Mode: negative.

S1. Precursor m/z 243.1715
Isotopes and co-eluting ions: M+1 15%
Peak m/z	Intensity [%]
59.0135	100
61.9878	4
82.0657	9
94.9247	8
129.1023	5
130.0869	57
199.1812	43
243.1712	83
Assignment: Ion formula C12H23N2O3-; adduct and structure open. (p = 0.95). tR 81 s. Collision energy 35.
Peaks: 59.0135 C2H3O2-; 82.0657 C5H8N-; 129.1023 C6H13N2O-; 130.0869 C6H12NO2-; 199.1812 C11H23N2O-; 243.1712 precursor

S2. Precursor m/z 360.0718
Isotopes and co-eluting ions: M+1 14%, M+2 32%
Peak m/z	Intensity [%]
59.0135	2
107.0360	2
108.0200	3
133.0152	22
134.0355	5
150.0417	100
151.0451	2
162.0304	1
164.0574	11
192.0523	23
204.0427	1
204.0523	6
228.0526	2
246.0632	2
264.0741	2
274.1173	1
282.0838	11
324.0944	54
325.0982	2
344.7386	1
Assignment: Likely formula C12H15N5O6 ([M+Cl]-, ion C12H15ClN5O6-). (p = 0.98). tR 135 s. Collision energy 35.
Possible structures for C12H15N5O6 [M+Cl]- (probability): CC(=O)OCC1OC(n2cnc3c(=O)[nH]c(N)nc32)C(O)C1O (0.18); CC(=O)Nc1nc2c(ncn2C2OC(CO)C(O)C2O)c(=O)[nH]1 (0.06); not listed (0.76)
Peaks: 134.0355 C6H4N3O-; 150.0417 C5H4N5O-; 164.0574 C6H6N5O-; 192.0523 C7H6N5O2-; 204.0523 C8H6N5O2-; 282.0838 C10H12N5O5-; 324.0944 C12H14N5O6-

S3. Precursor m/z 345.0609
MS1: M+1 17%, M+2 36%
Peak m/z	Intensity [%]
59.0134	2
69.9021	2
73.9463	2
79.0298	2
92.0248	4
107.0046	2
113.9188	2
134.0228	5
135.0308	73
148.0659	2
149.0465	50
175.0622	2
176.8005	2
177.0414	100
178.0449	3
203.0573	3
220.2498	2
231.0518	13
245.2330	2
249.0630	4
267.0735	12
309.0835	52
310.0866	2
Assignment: Likely formula C12H14N4O6 ([M+Cl]-, ion C12H14ClN4O6-). (p = 0.98). tR 96 s. Collision energy 35.
Possible structures for C12H14N4O6 [M+Cl]- (probability): CC(=O)OCC1OC(n2cnc3c(=O)[nH]cnc32)C(O)C1O (0.10); not listed (0.90)
Peaks: 135.0308 C5H3N4O-; 149.0465 C6H5N4O-; 177.0414 C7H5N4O2-; 231.0518 C10H7N4O3-; 309.0835 C12H13N4O6-

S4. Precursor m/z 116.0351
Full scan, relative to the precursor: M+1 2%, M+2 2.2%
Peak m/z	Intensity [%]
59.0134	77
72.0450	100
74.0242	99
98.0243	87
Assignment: Likely formula C4H7NO3 ([M-H]-, ion C4H6NO3-). (p = 0.99). tR 136 s. Collision energy 35.
Peaks: 59.0134 C2H3O2-; 72.0450 C3H6NO-; 74.0242 C2H4NO2-; 98.0243 C4H4NO2-

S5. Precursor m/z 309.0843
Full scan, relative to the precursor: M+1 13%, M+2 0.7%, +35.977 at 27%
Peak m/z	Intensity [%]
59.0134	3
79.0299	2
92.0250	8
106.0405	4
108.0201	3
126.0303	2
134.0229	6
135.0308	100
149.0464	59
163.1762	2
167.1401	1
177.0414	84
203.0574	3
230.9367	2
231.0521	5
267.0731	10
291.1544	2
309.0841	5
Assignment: Ion formula C12H13N4O6-; adduct and structure open. (p = 1.00). tR 94 s. Collision energy 35.
Peaks: 92.0250 C4H2N3-; 135.0308 C5H3N4O-; 149.0464 C6H5N4O-; 177.0414 C7H5N4O2-; 231.0521 C10H7N4O3-; 267.0731 C10H11N4O5-; 309.0841 precursor

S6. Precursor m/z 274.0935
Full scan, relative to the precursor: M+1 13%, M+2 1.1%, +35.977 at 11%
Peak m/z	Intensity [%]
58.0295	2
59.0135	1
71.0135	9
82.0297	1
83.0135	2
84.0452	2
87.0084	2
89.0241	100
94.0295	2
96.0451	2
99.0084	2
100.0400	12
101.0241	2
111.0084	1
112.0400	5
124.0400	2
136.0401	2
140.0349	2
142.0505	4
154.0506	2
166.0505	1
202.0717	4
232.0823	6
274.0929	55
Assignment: Ion formula C11H16NO7-; adduct and structure open. May be an in-source fragment. (p = 1.00). tR 159 s. Collision energy 35.
Peaks: 71.0135 C3H3O2-; 89.0241 C3H5O3-; 100.0400 C4H6NO2-; 112.0400 C5H6NO2-; 202.0717 C8H12NO5-; 232.0823 C9H14NO6-; 274.0929 precursor

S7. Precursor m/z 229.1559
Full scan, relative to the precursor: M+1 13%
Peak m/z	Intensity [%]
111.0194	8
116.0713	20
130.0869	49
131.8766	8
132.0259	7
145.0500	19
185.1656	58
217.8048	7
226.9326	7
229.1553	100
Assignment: Likely formula C11H22N2O3 ([M-H]-, ion C11H21N2O3-). (p = 0.96). tR 143 s. Collision energy 35.
Possible structures for C11H22N2O3 [M-H]- (probability): Valylleucine, CC(C)CC(NC(=O)C(N)C(C)C)C(=O)O (0.24); ValylIsoleucine, CCC(C)C(NC(=O)C(N)C(C)C)C(=O)O (0.15); Leucylvaline, CC(C)CC(N)C(=O)NC(C(=O)O)C(C)C (0.03); not listed (0.58)
Peaks: 111.0194 C4H3N2O2-; 116.0713 C5H10NO2-; 130.0869 C6H12NO2-; 185.1656 C10H21N2O-; 229.1553 precursor

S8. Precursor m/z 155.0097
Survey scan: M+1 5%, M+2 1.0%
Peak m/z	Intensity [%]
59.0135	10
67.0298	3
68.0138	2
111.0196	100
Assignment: Likely formula C5H4N2O4 ([M-H]-, ion C5H3N2O4-). (p = 0.99). tR 145 s. Collision energy 35.
Possible structures for C5H4N2O4 [M-H]- (probability): Orotic acid, O=C(O)c1cc(O)nc(O)n1 (0.33); not listed (0.67)
Peaks: 59.0135 C2H3O2-; 111.0196 C4H3N2O2-

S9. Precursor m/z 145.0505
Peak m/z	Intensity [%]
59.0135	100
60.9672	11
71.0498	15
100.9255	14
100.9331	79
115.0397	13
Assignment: Ion formula C6H9O4-; adduct and structure open. (p = 0.91). tR 83 s. Collision energy 35.
Peaks: 59.0135 C2H3O2-; 71.0498 C4H7O-; 115.0397 C5H7O3-

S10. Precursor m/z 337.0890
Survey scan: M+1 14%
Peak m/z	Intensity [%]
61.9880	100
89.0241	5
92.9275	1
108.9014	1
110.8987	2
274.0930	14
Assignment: Tentative composition C11H17N2O10-. (p = 0.68). tR 162 s. Collision energy 35.
Peaks: 89.0241 C3H5O3-

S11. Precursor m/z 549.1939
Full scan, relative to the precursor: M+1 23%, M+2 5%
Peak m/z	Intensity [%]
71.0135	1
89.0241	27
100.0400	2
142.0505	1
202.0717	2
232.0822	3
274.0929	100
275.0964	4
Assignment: Ion formula C22H33N2O14-; adduct and structure open. (p = 0.92). tR 160 s. Collision energy 35.
Peaks: 89.0241 C3H5O3-; 274.0929 C11H16NO7-

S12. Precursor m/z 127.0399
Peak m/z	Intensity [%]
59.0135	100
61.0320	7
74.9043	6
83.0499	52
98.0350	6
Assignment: Ion formula C6H7O3-; adduct and structure open. (p = 0.90). tR 82 s. Collision energy 35.
Peaks: 59.0135 C2H3O2-; 83.0499 C5H7O-

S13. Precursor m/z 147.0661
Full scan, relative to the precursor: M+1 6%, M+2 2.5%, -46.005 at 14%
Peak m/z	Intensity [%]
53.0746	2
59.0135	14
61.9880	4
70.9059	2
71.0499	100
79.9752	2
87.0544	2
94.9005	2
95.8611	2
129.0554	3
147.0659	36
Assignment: Ion formula C6H11O4-; adduct and structure open. (p = 0.99). tR 88 s. Collision energy 35.
Peaks: 59.0135 C2H3O2-; 71.0499 C4H7O-; 147.0659 precursor

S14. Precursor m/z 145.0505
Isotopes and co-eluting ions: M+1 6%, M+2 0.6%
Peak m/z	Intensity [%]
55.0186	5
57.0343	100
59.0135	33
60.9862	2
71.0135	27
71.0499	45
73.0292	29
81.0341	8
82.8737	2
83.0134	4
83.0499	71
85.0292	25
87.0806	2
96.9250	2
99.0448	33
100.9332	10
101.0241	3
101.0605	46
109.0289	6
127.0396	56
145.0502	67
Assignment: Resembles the [M-H]- spectrum of 3-Hydroxyglutaric acid (O=C(O)CC(O)CC(=O)O, m/z 147.0299); the precursor differs by +CH2 -O. Ion C6H9O4-, neutral C6H10O4. The link is tentative. tR 140 s. Collision energy 35.
Peaks: 57.0343 C3H5O-; 59.0135 C2H3O2-; 83.0499 C5H7O-; 85.0292 C4H5O2-; 99.0448 C5H7O2-; 101.0241 C4H5O3-; 101.0605 C5H9O2-; 127.0396 C6H7O3-; 145.0502 precursor

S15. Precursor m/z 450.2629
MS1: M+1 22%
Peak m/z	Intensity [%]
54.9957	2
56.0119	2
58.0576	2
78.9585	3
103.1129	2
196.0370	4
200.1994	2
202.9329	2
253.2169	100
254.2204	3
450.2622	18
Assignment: lysophosphatidylethanolamine; LPE 16:1; C21H42NO7P; [M-H]-. Double-bond position and branching are not determined. tR 125 s. Collision energy 35.
Peaks: 196.0370 C5H11NO5P-; 253.2169 C16H29O2-; 450.2622 precursor

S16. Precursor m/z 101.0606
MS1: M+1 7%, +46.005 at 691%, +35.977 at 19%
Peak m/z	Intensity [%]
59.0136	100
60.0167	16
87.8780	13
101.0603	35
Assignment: Ion formula C5H9O2-; adduct and structure open. (p = 0.91). tR 88 s. Collision energy 35.
Possible structures for C5H10O2 [M-H]- (probability): Propyl acetate, CCCOC(C)=O (0.11); Isopropyl acetate, CC(=O)OC(C)C (0.11); Methyl butyrate, CCCC(=O)OC (0.05); not listed (0.73)
Peaks: 59.0136 C2H3O2-; 101.0603 precursor

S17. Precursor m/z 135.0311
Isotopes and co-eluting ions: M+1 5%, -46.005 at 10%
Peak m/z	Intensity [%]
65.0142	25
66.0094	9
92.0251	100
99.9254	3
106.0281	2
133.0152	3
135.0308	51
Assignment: Ion formula C5H3N4O-; adduct and structure open. Class: Imidazopyrimidines. (p = 1.00). tR 156 s. Collision energy 35.
Peaks: 65.0142 C3HN2-; 92.0251 C4H2N3-; 135.0308 precursor

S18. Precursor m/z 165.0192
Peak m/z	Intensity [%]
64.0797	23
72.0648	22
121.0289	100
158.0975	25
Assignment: Likely formula C8H6O4 ([M-H]-, ion C8H5O4-). (p = 0.94). tR 114 s. Collision energy 35.
Peaks: 121.0289 C7H5O2-

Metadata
Organism: Vibrio cholerae
MS platform: Thermo Fusion Orbitrap
This injection: material: bacterial cells; strain: N16961 background; method: hilic neg; sample source: Bacterial origin; factor: mutanat
Study: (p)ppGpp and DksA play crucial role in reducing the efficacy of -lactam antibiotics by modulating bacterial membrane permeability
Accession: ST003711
